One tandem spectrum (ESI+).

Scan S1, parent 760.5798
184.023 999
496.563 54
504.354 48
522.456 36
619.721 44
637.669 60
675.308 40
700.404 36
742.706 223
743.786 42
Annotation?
Composition C42H83NO8P+; not identified further. Class: Glycerophospholipids. Confidence 0.97. tR 2458 s.

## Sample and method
Organism: Homo sapiens
Mass spectrometer: LTQ Orbitrap Velos
Study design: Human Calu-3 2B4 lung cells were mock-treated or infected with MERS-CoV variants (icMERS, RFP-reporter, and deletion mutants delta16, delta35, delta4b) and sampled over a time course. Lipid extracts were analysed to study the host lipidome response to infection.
Run details: material: Calu-3 2B4 cells; treatment: MERS-CoV delta16 mutant infection; time: 3 hours; method: lipidomics, positive mode
Data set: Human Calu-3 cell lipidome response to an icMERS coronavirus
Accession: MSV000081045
